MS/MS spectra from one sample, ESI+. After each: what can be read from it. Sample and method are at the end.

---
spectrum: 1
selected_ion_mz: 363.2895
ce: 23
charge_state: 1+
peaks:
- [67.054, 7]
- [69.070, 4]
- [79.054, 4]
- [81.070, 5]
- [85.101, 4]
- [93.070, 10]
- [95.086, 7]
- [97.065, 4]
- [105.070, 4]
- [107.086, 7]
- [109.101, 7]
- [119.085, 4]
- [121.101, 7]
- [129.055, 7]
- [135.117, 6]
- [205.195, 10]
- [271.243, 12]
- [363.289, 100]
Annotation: Tentative composition C23H39O3+. Elutes at 282 s.
Peak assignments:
  67.054 C5H7+
  69.070 C5H9+
  79.054 C6H7+
  81.070 C6H9+
  85.101 C6H13+
  93.070 C7H9+
  95.086 C7H11+
  97.065 C6H9O+
  105.070 C8H9+
  107.086 C8H11+
  109.101 C8H13+
  119.085 C9H11+
  121.101 C9H13+
  129.055 C6H9O3+
  135.117 C10H15+
  205.195 C15H25+
  271.243 C20H31+
  363.289 precursor

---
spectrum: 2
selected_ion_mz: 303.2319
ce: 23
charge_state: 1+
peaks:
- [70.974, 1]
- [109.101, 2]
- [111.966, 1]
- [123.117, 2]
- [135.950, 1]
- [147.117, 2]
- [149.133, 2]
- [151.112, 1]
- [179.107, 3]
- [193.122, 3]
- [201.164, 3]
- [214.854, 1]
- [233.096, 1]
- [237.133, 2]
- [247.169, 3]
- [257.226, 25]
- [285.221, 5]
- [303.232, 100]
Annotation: The ion is C20H31O2+. Elutes at 282 s.
Peak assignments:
  109.101 C8H13+
  123.117 C9H15+
  147.117 C11H15+
  149.133 C11H17+
  151.112 C10H15O+
  179.107 C11H15O2+
  193.122 C12H17O2+
  201.164 C15H21+
  247.169 C16H23O2+
  257.226 C19H29+
  285.221 C20H29O+
  303.232 precursor
Structure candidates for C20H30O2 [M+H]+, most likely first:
  (5xi,9xi,13alpha)-Pimara-7,15-dien-18-oic acid, C=CC1(C)CCC2C(=CCC3C(C)(C(=O)O)CCCC23C)C1: 0.23
  C=CC1(C)CCCC2=C1CCC1C(C)(C(=O)O)CCCC21C: 0.05
  not listed: 0.72

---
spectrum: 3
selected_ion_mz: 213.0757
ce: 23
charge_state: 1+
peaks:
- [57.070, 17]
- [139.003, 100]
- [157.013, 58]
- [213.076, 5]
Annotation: C10H13O5+; most likely C10H12O5 as [M+H]+. No structure assigned. Class: Furans. Elutes at 273 s.
Peak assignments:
  57.070 C4H9+
  157.013 C6H5O5+
  213.076 precursor
Structure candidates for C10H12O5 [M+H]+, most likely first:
  2-butoxycarbonylfuran-3-carboxylic acid, CCCCOC(=O)c1occc1C(=O)O: 0.09
  3-butoxycarbonylfuran-2-carboxylic acid, CCCCOC(=O)c1ccoc1C(=O)O: 0.03
  not listed: 0.88

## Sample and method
Sample origin: Homo sapiens
Mass spectrometer: Thermo Orbitrap Exploris 240
Sample: time: 72 hours post infection; material: cultured fibroblast cells; strain: HFF-hTERT fibroblasts; treatment: HCMV infection (TB40/E-GFP); chromatography: Reversed phase; Phenomenex Kinetex C18 (100 x 2.1mm,2.6um)
Title: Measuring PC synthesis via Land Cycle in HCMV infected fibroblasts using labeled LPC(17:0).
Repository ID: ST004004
